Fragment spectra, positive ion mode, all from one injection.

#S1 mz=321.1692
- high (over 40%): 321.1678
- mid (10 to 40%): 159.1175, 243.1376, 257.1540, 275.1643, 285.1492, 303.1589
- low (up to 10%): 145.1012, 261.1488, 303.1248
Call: Unassigned. It comes off at 7.0 min.

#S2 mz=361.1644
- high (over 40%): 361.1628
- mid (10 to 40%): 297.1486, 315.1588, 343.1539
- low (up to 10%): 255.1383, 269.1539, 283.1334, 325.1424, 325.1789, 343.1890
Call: Unknown. It comes off at 6.7 min.

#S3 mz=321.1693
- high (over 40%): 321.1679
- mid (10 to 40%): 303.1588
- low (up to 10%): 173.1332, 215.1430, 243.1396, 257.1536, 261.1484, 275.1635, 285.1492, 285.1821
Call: Not annotated. It comes off at 7.7 min.

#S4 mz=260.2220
- high (over 40%): 116.0708 [C5H10NO2+], 260.2219 [precursor]
- mid (10 to 40%): 102.0551 [C4H8NO2+]
- low (up to 10%): 107.0859, 183.1389, 215.0536, 242.2114
Call: C14H30NO3+; most likely C14H29NO3 as [M+H]+. No structure assigned. It comes off at 7.6 min.

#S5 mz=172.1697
- high (over 40%): 172.1698 [precursor]
- mid (10 to 40%): 116.1071 [C6H14NO+ loss of C4H8], 130.1592 [C8H20N+ loss of C2H2O]
- low (up to 10%): 130.9667, 148.9773
Call: C10H22NO+; most likely C10H21NO as [M+H]+. No structure assigned. Likely class: Carboxylic acids and derivatives. It comes off at 8.4 min.
Candidates for C10H21NO [M+H]+, with the chance of each: N,N-Dibutylacetamide, CCCCN(CCCC)C(C)=O 0.17; something else 0.83

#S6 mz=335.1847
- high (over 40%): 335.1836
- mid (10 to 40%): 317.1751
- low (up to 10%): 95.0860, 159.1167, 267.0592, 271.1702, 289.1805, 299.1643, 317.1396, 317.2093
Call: Not annotated. It comes off at 8.0 min.

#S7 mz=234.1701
- high (over 40%): 125.0963 [C8H13O+], 217.1439 [C11H21O4+ loss of NH3]
- mid (10 to 40%): 97.1013 [C7H13+], 107.0857 [C8H11+], 135.0806 [C9H11O+ loss of C2H13NO3], 153.0912 [C9H13O2+ loss of C2H11NO2]
- low (up to 10%): 83.0858 [C6H11+], 171.1380 [C10H19O2+ loss of CH5NO2], 199.1329 [C11H19O3+ loss of H2O + NH3], 217.1083
Call: Composition C11H24NO4+; not identified further. It comes off at 8.0 min.

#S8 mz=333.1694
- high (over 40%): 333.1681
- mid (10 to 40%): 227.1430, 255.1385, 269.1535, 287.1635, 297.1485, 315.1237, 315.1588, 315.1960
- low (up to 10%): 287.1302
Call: No confident match or formula. It comes off at 6.6 min.

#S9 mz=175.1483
- high (over 40%): 175.1483 [precursor]
- mid (10 to 40%): 119.0858 [C9H11+ loss of C4H8], 133.1010 [C10H13+ loss of C3H6], 147.1173 [C11H15+ loss of C2H4]
- low (up to 10%): 81.0705 [C6H9+ loss of C7H10], 91.0546 [C7H7+ loss of C6H12], 92.9496, 93.0704 [C7H9+ loss of C6H10], 105.0701 [C8H9+ loss of C5H10], 152.0867
Call: Composition C13H19+; not identified further. It comes off at 8.3 min.

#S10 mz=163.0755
- high (over 40%): 105.0337 [C7H5O+ loss of C3H6O], 163.0756 [precursor]
- mid (10 to 40%): 116.9665, 139.9823
- low (up to 10%): 80.9453, 107.0858 [C8H11+ loss of C2O2], 117.0703 [C9H9+ loss of CH2O2], 140.0299, 145.0649 [C10H9O+ loss of H2O], 145.1007
Call: Composition C10H11O2+; not identified further. It comes off at 7.6 min.
Candidates for C10H10O2 [M+H]+, with the chance of each: Allyl benzoate, C=CCOC(=O)c1ccccc1 0.48; Benzoylacetone, CC(=O)CC(=O)c1ccccc1 0.17; something else 0.35

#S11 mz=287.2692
- high (over 40%): 226.2170 [C14H28NO+ loss of C2H7NO]
- mid (10 to 40%): 270.2430 [C16H32NO2+ loss of NH3], 287.2691 [precursor]
- low (up to 10%): 83.0494, 91.0546, 111.1169, 171.1170, 227.1423, 246.1460, 269.1540
Call: C16H35N2O2+; most likely C16H34N2O2 as [M+H]+. No structure assigned. It comes off at 8.3 min.
Candidates for C16H34N2O2 [M+H]+, with the chance of each: N-[2-(2-hydroxyethylamino)ethyl]dodecanamide, CCCCCCCCCCCC(=O)NCCNCCO 0.46; something else 0.54

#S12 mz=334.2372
- high (over 40%): 289.1800 [C18H25O3+ loss of C2H7N]
- mid (10 to 40%): 231.1387 [C15H19O2+], 293.1739
- low (up to 10%): 111.0438, 159.1179, 205.1227 [C13H17O2+], 219.1387, 271.1687 [C18H23O2+ loss of C2H9NO], 316.1598, 317.1389
Call: Composition C20H32NO3+; not identified further. It comes off at 7.3 min.

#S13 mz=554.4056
- high (over 40%): 554.4056 [precursor]
- mid (10 to 40%): 156.1019 [C8H14NO2+], 312.2175 [C17H30NO4+], 518.3845 [C31H52NO5+ loss of 2 H2O], 536.3943 [C31H54NO6+ loss of H2O]
- low (up to 10%): 95.0857 [C7H11+], 238.1807 [C14H24NO2+], 294.2067 [C17H28NO3+], 444.3474 [C28H46NO3+], 500.3731 [C31H50NO4+ loss of 3 H2O]
Call: Composition C31H56NO7+; not identified further. It comes off at 8.3 min.

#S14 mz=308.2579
- high (over 40%): 240.1961 [C14H26NO2+ loss of C5H8], 308.2583 [precursor]
- mid (10 to 40%): 98.0601 [C5H8NO+], 104.0709 [C4H10NO2+], 116.0708 [C5H10NO2+], 170.1178 [C9H16NO2+], 172.1336 [C9H18NO2+], 184.1338 [C10H18NO2+], 238.1806 [C14H24NO2+ loss of C5H10]
- low (up to 10%): 87.0442 [C4H7O2+]
Call: Composition C19H34NO2+; not identified further. It comes off at 7.0 min.

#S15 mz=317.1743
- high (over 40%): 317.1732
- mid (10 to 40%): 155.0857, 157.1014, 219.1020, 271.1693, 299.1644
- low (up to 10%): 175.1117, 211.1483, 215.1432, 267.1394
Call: Unknown. It comes off at 7.7 min.

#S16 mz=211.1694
- high (over 40%): 81.0701 [C6H9+], 95.0857 [C7H11+], 109.1013 [C8H13+], 175.1484 [C13H19+ loss of 2 H2O], 193.1586 [C13H21O+ loss of H2O]
- mid (10 to 40%): 83.0858 [C6H11+], 93.0701 [C7H9+], 119.0859, 147.1162 [C11H15+ loss of C2H8O2], 149.0601
Call: Composition C13H23O2+; not identified further. It comes off at 8.2 min.

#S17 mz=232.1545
- high (over 40%): 123.0805 [C8H11O+], 151.0756 [C9H11O2+ loss of C2H11NO2], 197.1174 [C11H17O3+ loss of H2O + NH3]
- mid (10 to 40%): 165.0912 [C10H13O2+ loss of CH9NO2], 215.1283 [C11H19O4+ loss of NH3]
- low (up to 10%): 95.0857 [C7H11+], 105.0701 [C8H9+], 119.0860 [C9H11+], 187.0967 [C9H15O4+ loss of C2H7N], 201.1125 [C10H17O4+ loss of CH5N]
Call: Composition C11H22NO4+; not identified further. It comes off at 6.9 min.

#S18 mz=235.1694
- high (over 40%): 235.1693 [precursor]
- mid (10 to 40%): 179.1070 [C11H15O2+ loss of C4H8]
- low (up to 10%): 107.0854 [C8H11+], 119.0858 [C9H11+], 147.1170 [C11H15+ loss of C4H8O2], 161.0962 [C11H13O+ loss of C4H10O], 175.1119 [C12H15O+ loss of C3H8O], 189.1274 [C13H17O+ loss of C2H6O], 217.1224, 217.1587 [C15H21O+ loss of H2O]
Call: Composition C15H23O2+; not identified further. It comes off at 8.0 min.

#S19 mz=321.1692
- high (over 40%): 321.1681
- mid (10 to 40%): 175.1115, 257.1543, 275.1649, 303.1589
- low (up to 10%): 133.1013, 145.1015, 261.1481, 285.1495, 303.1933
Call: Unknown. It comes off at 7.6 min.

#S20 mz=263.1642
- high (over 40%): 263.1638 [precursor]
- mid (10 to 40%): 245.1530 [C16H21O2+ loss of H2O]
- low (up to 10%): 135.0805 [C9H11O+], 147.0804 [C10H11O+], 159.1169 [C12H15+], 161.0962 [C11H13O+], 189.0911 [C12H13O2+ loss of C4H10O], 203.1436 [C14H19O+ loss of C2H4O2], 207.1019 [C12H15O3+ loss of C4H8], 245.1174
Call: Composition C16H23O3+; not identified further. It comes off at 7.7 min.

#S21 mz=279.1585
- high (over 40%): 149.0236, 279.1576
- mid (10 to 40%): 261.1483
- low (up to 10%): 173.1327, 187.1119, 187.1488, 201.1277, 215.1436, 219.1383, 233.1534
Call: Unassigned. It comes off at 7.9 min.

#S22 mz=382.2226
- high (over 40%): 347.1862 [C20H27O5+ loss of H2O + NH3], 365.1976 [C20H29O6+ loss of NH3]
- mid (10 to 40%): 273.1850 [C18H25O2+], 291.1965 [C18H27O3+ loss of C2H5NO3], 301.1793 [C19H25O3+ loss of CH7NO3], 319.1910 [C19H27O4+ loss of CH5NO2]
- low (up to 10%): 119.0856 [C9H11+], 121.1014 [C9H13+], 147.1173 [C11H15+], 329.1746 [C20H25O4+ loss of 2 H2O + NH3]
Call: C20H32NO6+; most likely C20H28O6 as [M+NH4]+. No structure assigned. It comes off at 8.1 min.

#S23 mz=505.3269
- high (over 40%): 469.3062 [C28H41N2O4+ loss of 2 H2O], 487.3175 [C28H43N2O5+ loss of H2O], 505.3295 [precursor]
- low (up to 10%): 177.0917, 185.0811, 213.1120 [C11H17O4+], 248.1990, 359.1707, 389.2797, 425.3168
Call: Composition C28H45N2O6+; not identified further. It comes off at 7.3 min.

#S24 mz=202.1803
- high (over 40%): 185.1538 [C11H21O2+ loss of NH3]
- mid (10 to 40%): 109.1013 [C8H13+ loss of C3H11NO2], 149.1327 [C11H17+ loss of 2 H2O + NH3]
- low (up to 10%): 81.0703, 85.0651 [C5H9O+], 93.0699 [C7H9+], 107.0857 [C8H11+ loss of C3H13NO2], 121.1011 [C9H13+ loss of C2H11NO2], 123.1169 [C9H15+ loss of C2H9NO2], 167.1435 [C11H19O+ loss of H2O + NH3]
Call: Composition C11H24NO2+; not identified further. It comes off at 7.6 min.

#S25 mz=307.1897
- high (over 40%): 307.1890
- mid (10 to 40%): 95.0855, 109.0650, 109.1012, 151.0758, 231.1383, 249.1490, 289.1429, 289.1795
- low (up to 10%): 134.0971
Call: Unassigned. It comes off at 7.9 min.

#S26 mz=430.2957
- high (over 40%): 96.0810 [C6H10N+], 112.0759 [C6H10NO+], 430.2957 [precursor]
- mid (10 to 40%): 93.0700 [C7H9+], 95.0492 [C6H7O+], 109.0650 [C7H9O+], 124.0761 [C7H10NO+]
- low (up to 10%): 107.0856 [C8H11+], 109.1011 [C8H13+], 121.1011 [C9H13+]
Call: Composition C26H40NO4+; not identified further. It comes off at 8.1 min.

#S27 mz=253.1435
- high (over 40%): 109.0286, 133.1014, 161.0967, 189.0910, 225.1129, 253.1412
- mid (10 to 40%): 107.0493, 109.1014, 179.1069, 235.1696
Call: No confident match or formula. It comes off at 8.4 min.

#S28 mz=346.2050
- high (over 40%): 176.0744 [C7H14NO2S+], 194.0847 [C7H16NO3S+], 298.2007 [C16H28NO4+ loss of CH4S], 346.2048 [precursor]
- mid (10 to 40%): 110.0603 [C6H8NO+], 128.0705 [C6H10NO2+], 158.0641 [C7H12NOS+], 328.1945 [C17H30NO3S+ loss of H2O]
- low (up to 10%): 159.0477
Call: Best ion formula, uncertain: C17H32NO4S+. It comes off at 8.1 min.

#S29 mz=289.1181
- high (over 40%): 289.1173 [precursor]
- mid (10 to 40%): 90.9768, 243.1133 [C14H15N2O2+ loss of CH2O2], 271.1082 [C15H15N2O3+ loss of H2O]
- low (up to 10%): 188.0945 [C11H12N2O+•], 214.0727, 243.1359, 261.1230 [C14H17N2O3+ loss of CO], 271.1334, 271.1683
Call: C15H17N2O4+; most likely C15H16N2O4 as [M+H]+. No structure assigned. It comes off at 7.7 min.
Candidates for C15H16N2O4 [M+H]+, with the chance of each: Apaziquone, Cn1c(C=CCO)c(CO)c2c1C(=O)C=C(N1CC1)C2=O 0.38; Cc1cc2c(n1C)CCCc1c-2[nH]c(=O)c(C(=O)O)c1O 0.03; something else 0.59

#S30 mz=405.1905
- high (over 40%): 405.1918 [precursor]
- mid (10 to 40%): 107.0859 [C8H11+], 341.1751 [C21H25O4+ loss of CH2O2 + H2O], 369.1693 [C22H25O5+ loss of 2 H2O], 387.1802 [C22H27O6+ loss of H2O]
- low (up to 10%): 267.1382 [C18H19O2+], 313.1430 [C19H21O4+ loss of C3H8O3], 313.1819, 323.1659 [C21H23O3+ loss of CH6O4], 359.1866 [C21H27O5+ loss of CH2O2]
Call: Composition C22H29O7+; not identified further. It comes off at 6.8 min.
Candidates for C22H28O7 [M+H]+, with the chance of each: CC1(O)C(=O)C(=O)C=C2CCC3C4CCC(O)(C(=O)CO)C4(C)CC(=O)C3C21C 0.31; CC1C(=O)OC2CC34C5OC(=O)C3(OC3OC(=O)C(C)C34C(C(C)(C)C)C5C)C21 0.07; CC1CC2C(C(=O)CC3(C)C2CCC3(O)C(=O)CO)C2(C)C1=CC(=O)C(=O)C2O 0.05; something else 0.57

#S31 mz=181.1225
- high (over 40%): 111.0443 [C6H7O2+ loss of C5H10], 121.1011 [C9H13+ loss of C2H4O2], 158.0251, 163.1120 [C11H15O+ loss of H2O], 181.1225 [precursor]
- mid (10 to 40%): 107.0855 [C8H11+ loss of C3H6O2], 116.9720, 125.0600 [C7H9O2+ loss of C4H8], 135.1171 [C10H15+ loss of CH2O2], 140.0683
Call: Composition C11H17O2+; not identified further. It comes off at 8.1 min.

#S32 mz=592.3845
- high (over 40%): 140.1072 [C8H14NO+], 592.3854 [precursor]
- mid (10 to 40%): 574.3712
- low (up to 10%): 87.0443, 89.0600, 122.0964 [C8H12N+], 133.0860, 414.4131, 514.3524, 532.3628
Call: Composition C33H54NO8+; not identified further. It comes off at 7.0 min.

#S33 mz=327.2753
- high (over 40%): 327.2756 [precursor]
- mid (10 to 40%): 98.9845, 152.1438 [C10H18N+], 170.1543 [C10H20NO+], 212.1761 [C11H22N3O+], 268.2271 [C16H30NO2+ loss of CH5N3]
- low (up to 10%): 250.2173 [C16H28NO+ loss of CH7N3O], 267.2434 [C16H31N2O+ loss of CH4N2O], 293.2209, 310.2489 [C17H32N3O2+ loss of NH3]
Call: C17H35N4O2+; most likely C17H34N4O2 as [M+H]+. No structure assigned. It comes off at 7.1 min.

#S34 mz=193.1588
- high (over 40%): 133.1013 [C10H13+ loss of C3H8O], 175.1485 [C13H19+ loss of H2O], 193.1586 [precursor]
- mid (10 to 40%): 81.0701 [C6H9+], 95.0857 [C7H11+ loss of C6H10O], 109.1013 [C8H13+ loss of C5H8O], 119.0856 [C9H11+ loss of C4H10O], 135.1175 [C10H15+ loss of C3H6O], 147.1169 [C11H15+ loss of C2H6O], 175.1128
Call: Composition C13H21O+; not identified further. Possibly formed in the source. It comes off at 8.2 min.

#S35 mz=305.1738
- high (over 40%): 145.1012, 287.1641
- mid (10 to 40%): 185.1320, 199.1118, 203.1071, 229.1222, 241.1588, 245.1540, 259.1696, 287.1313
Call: Not annotated. It comes off at 7.2 min.

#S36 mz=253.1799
- high (over 40%): 95.0493 [C6H7O+], 235.1695 [C15H23O2+ loss of H2O], 253.1802 [precursor]
- mid (10 to 40%): 81.0703 [C6H9+], 93.0700 [C7H9+], 95.0859 [C7H11+], 97.0650 [C6H9O+], 107.0856 [C8H11+], 119.0855 [C9H11+], 193.1588
Call: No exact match. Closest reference: a known compound, CC1=C(CCC(C)CC(=O)O)C2(C)CCCC(C)(C)C2C(=O)C1 ([M+H]+ 321.2424), shifted by -68.0626 (-C5H8). Ion C15H25O3+, neutral C15H24O3. The link is tentative. It comes off at 8.4 min.

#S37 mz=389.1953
- high (over 40%): 389.1985 [precursor]
- mid (10 to 40%): 371.1861 [C22H27O5+ loss of H2O]
- low (up to 10%): 93.0703 [C7H9+], 119.0855 [C9H11+], 133.1012 [C10H13+], 296.0998, 307.1701 [C21H23O2+ loss of CH6O4], 311.1652 [C20H23O3+ loss of C2H6O3], 343.1537 [C20H23O5+ loss of C2H6O], 343.1923 [C21H27O4+ loss of CH2O2]
Call: Best ion formula, uncertain: C22H29O6+. It comes off at 7.1 min.

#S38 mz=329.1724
- high (over 40%): 329.1728 [precursor]
- mid (10 to 40%): 98.9844
- low (up to 10%): 93.0698 [C7H9+], 133.1016 [C10H13+], 156.1022, 161.1071, 175.0743 [C9H12NaO2+], 271.1311 [C15H20NaO3+ loss of C3H6O], 283.1687 [C17H24NaO2+ loss of CH2O2], 311.1637 [C18H24NaO3+ loss of H2O]
Call: Composition C18H26NaO4+; not identified further. Another ion of the same compound would help confirm this. It comes off at 7.1 min.

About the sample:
Source given for the study: environmental samples
Mass spectrometer: Q-Exactive
Preparation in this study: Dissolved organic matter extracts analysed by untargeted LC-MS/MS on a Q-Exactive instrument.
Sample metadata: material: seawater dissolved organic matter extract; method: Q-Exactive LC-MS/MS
Dataset: DOM Scripps Pier - 02162016
MassIVE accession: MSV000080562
